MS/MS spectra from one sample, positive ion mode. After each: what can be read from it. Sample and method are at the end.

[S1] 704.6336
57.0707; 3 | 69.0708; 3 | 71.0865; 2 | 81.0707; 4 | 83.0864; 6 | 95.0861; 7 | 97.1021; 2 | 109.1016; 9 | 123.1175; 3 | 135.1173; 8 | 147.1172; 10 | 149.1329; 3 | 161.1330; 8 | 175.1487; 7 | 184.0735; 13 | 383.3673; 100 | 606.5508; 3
Ion C48H82NO2+, likely [M+NH4]+ of C48H78O2; structure open. tR 23.1 min.
Structure candidates for C48H78O2 [M+NH4]+, most likely first: CCCCCC=CCC=CCC=CCCCCCCC(=O)OC1CCC2(C)C(=CCC3C2CCC2(C)C(C(C)C=CC(C)C(C)C)CCC32)C1: 0.50; CCC=CCC=CCC=CCC=CCCCCCC(=O)OC1CCC2(C)C(=CCC3C2CCC2(C)C(C(C)CCC(CC)C(C)C)CCC32)C1: 0.06; other: 0.44
Fragment ions: 383.3673 C28H47+; 175.1487 C13H19+; 161.1330 C12H17+; 147.1172 C11H15+; 135.1173 C10H15+; 109.1016 C8H13+; 95.0861 C7H11+; 83.0864 C6H11+; 81.0707 C6H9+

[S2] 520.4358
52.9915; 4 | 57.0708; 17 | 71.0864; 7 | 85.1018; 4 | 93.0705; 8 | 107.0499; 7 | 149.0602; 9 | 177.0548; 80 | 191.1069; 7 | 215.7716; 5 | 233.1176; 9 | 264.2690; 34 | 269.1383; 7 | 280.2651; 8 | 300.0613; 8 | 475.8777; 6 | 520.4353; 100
Composition C32H58NO4+; not identified further. tR 23.1 min.
Fragment ions: 520.4353 precursor; 280.2651 C18H34NO+; 264.2690 C18H34N+; 233.1176 C14H17O3+; 191.1069 C12H15O2+; 177.0548 C10H9O3+; 149.0602 C9H9O2+; 107.0499 C7H7O+; 93.0705 C7H9+; 85.1018 C6H13+; 71.0864 C5H11+; 57.0708 C4H9+

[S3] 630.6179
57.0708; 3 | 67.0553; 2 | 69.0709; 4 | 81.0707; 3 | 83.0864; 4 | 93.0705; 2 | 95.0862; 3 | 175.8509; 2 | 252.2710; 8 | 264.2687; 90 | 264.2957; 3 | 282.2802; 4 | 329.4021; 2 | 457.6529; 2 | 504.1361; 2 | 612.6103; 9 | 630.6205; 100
[M+H-H2O]+ of Cer 18:1;O2/24:1, C42H81NO3 (rule-based lipid annotation). Double-bond positions are not determined. tR 23.2 min.
Fragment ions: 630.6205 precursor; 612.6103 C42H78NO+ (loss of H2O); 282.2802 C18H36NO+; 264.2687 C18H34N+; 83.0864 C6H11+; 69.0709 C5H9+

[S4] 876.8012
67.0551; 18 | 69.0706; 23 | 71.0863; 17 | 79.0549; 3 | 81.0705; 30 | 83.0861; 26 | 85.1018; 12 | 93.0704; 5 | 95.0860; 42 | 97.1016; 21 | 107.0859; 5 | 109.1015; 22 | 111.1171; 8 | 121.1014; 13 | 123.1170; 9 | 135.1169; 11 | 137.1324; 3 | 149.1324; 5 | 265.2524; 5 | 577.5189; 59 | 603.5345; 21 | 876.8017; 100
Level 3: TG 52:2 | C55H102O6 | [M+NH4]+. tR 23.2 min.
Fragment ions: 876.8017 precursor; 149.1324 C11H17+; 137.1324 C10H17+; 135.1169 C10H15+; 123.1170 C9H15+; 121.1014 C9H13+; 111.1171 C8H15+; 109.1015 C8H13+; 107.0859 C8H11+; 97.1016 C7H13+; 95.0860 C7H11+; 93.0704 C7H9+; 85.1018 C6H13+; 83.0861 C6H11+; 81.0705 C6H9+; 79.0549 C6H7+; 71.0863 C5H11+; 69.0706 C5H9+; 67.0551 C5H7+

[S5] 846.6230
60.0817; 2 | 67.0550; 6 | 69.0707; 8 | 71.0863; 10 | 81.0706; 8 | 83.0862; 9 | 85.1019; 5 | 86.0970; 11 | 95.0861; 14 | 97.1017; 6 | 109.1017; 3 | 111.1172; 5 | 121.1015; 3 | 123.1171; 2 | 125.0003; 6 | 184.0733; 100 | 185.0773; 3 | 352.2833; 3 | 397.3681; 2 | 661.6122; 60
Lipid: PS 40:1 (C46H88NO10P, [M+H]+). tR 23.2 min.
Fragment ions: 111.1172 C8H15+; 97.1017 C7H13+; 95.0861 C7H11+; 85.1019 C6H13+; 83.0862 C6H11+; 81.0706 C6H9+; 71.0863 C5H11+; 69.0707 C5H9+; 67.0550 C5H7+

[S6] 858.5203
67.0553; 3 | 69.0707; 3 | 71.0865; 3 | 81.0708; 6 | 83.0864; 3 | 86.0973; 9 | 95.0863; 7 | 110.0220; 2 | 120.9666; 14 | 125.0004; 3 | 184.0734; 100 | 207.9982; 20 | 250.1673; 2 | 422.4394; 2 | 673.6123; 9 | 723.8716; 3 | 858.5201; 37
Composition C46H78NNaO10P+; not identified further. tR 23.3 min.
Fragment ions: 858.5201 precursor; 207.9982 C3H8NNaO6P+; 95.0863 C7H11+; 86.0973 C5H12N+; 81.0708 C6H9+

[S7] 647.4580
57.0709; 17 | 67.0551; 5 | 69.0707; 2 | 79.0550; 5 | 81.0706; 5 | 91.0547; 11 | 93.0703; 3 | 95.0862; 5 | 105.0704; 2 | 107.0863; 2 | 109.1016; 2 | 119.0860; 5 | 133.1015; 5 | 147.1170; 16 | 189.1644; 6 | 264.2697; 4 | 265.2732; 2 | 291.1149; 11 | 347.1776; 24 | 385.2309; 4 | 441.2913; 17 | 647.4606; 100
Ion C42H64O3P+, likely [M+H]+ of C42H63O3P; structure open. tR 23.3 min.
Structure candidates for C42H63O3P [M+H]+, most likely first: Irgafos 168, CC(C)(C)c1ccc(OP(Oc2ccc(C(C)(C)C)cc2C(C)(C)C)Oc2ccc(C(C)(C)C)cc2C(C)(C)C)c(C(C)(C)C)c1: 0.30; tris(3,5-ditert-butylphenyl) phosphite, CC(C)(C)c1cc(OP(Oc2cc(C(C)(C)C)cc(C(C)(C)C)c2)Oc2cc(C(C)(C)C)cc(C(C)(C)C)c2)cc(C(C)(C)C)c1: 0.07; other: 0.63
Fragment ions: 647.4606 precursor; 347.1776 C20H28O3P+; 291.1149 C16H20O3P+; 189.1644 C14H21+; 147.1170 C11H15+; 133.1015 C10H13+; 119.0860 C9H11+; 109.1016 C8H13+; 107.0863 C8H11+; 105.0704 C8H9+; 95.0862 C7H11+; 93.0703 C7H9+; 91.0547 C7H7+; 81.0706 C6H9+; 79.0550 C6H7+; 69.0707 C5H9+; 67.0551 C5H7+; 57.0709 C4H9+

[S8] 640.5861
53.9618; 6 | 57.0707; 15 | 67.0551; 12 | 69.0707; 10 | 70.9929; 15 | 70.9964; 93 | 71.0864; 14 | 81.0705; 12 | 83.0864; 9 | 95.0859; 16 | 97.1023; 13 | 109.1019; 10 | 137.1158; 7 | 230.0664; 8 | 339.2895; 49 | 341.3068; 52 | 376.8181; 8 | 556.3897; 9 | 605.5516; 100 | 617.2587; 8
Fragments are those of a diacylglycerol. Mass fits DG 18:0_18:1, C39H74O5, as [M+NH4]+. Chain lengths come from the fragments; sn-positions and double-bond positions are open. tR 23.3 min.
Fragment ions: 605.5516 C39H73O4+ (loss of H2O + NH3); 341.3068 C21H41O3+; 339.2895 C21H39O3+; 109.1019 C8H13+; 97.1023 C7H13+; 95.0859 C7H11+; 83.0864 C6H11+; 81.0705 C6H9+; 71.0864 C5H11+; 69.0707 C5H9+; 67.0551 C5H7+; 57.0707 C4H9+

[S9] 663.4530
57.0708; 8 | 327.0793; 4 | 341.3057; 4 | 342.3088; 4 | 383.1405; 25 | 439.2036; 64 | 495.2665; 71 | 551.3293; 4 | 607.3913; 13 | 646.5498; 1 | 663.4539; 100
Unknown. tR 23.3 min.

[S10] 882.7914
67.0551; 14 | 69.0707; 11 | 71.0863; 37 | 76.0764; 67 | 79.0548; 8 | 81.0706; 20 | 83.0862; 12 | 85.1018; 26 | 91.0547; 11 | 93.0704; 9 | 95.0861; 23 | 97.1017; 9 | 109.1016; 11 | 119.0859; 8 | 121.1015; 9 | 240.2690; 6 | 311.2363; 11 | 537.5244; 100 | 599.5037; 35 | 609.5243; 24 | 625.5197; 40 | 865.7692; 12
Composition C57H104NO5+; not identified further. Likely class: Glycerolipids. tR 23.3 min.
Fragment ions: 865.7692 C57H101O5+ (loss of NH3); 625.5197 C41H69O4+; 609.5243 C41H69O3+; 599.5037 C39H67O4+; 537.5244 C35H69O3+; 240.2690 C16H34N+; 121.1015 C9H13+; 119.0859 C9H11+; 109.1016 C8H13+; 97.1017 C7H13+; 95.0861 C7H11+; 93.0704 C7H9+; 91.0547 C7H7+; 85.1018 C6H13+; 83.0862 C6H11+; 81.0706 C6H9+; 79.0548 C6H7+; 71.0863 C5H11+; 69.0707 C5H9+; 67.0551 C5H7+

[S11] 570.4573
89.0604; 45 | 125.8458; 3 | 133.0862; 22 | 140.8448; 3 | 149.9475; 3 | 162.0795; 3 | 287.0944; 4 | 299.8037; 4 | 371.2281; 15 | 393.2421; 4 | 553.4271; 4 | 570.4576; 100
Ion C29H64NO9+, likely [M+NH4]+ of C29H60O9; structure open. tR 23.4 min.
Structure candidates for C29H60O9 [M+NH4]+, most likely first: CCCCCCCCCCCC(C)OCCOCCOCCOCCOCCOCCOCCOCCO: 0.26; CCCCCCCCCCCCCOCCOCCOCCOCCOCCOCCOCCOCCO: 0.14; CCCCCCCCCCC(CC)OCCOCCOCCOCCOCCOCCOCCOCCO (in silico): 0.04; CCCCCCC(CCCCCC)OCCOCCOCCOCCOCCOCCOCCOCCO (in silico): 0.03; other: 0.53
Fragment ions: 570.4576 precursor; 371.2281 C16H35O9+ (loss of C13H29N); 133.0862 C6H13O3+; 89.0604 C4H9O2+

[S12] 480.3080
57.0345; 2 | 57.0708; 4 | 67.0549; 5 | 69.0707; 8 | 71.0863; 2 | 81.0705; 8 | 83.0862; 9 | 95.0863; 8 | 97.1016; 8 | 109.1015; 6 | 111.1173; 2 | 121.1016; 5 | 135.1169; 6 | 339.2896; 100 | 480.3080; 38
Level 3: LPE 18:1 | C23H46NO7P | [M+H]+. Double-bond position and branching are not determined. tR 23.4 min.
Fragment ions: 480.3080 precursor; 339.2896 C21H39O3+ (loss of C2H8NO4P); 135.1169 C10H15+; 121.1016 C9H13+; 109.1015 C8H13+; 97.1016 C7H13+; 95.0863 C7H11+; 83.0862 C6H11+; 81.0705 C6H9+; 69.0707 C5H9+; 67.0549 C5H7+

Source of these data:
Source: Mus musculus
Instrument: Q Exactive
Preparation in this study: Mouse whole brain chloroform lipid extract diluted 3x; reverse phase LC, Q Exactive, positive electrospray, MS/MS with inclusion list at several collision energies.
Sample metadata: genotype: wild type; method: reverse phase LC, Q Exactive, positive mode; extract: chloroform lipid extract, 3x diluted; material: whole brain
Project: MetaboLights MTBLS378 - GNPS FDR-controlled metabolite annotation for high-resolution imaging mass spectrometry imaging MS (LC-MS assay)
Tags: GNPS Metabolomics MetaboLights
MassIVE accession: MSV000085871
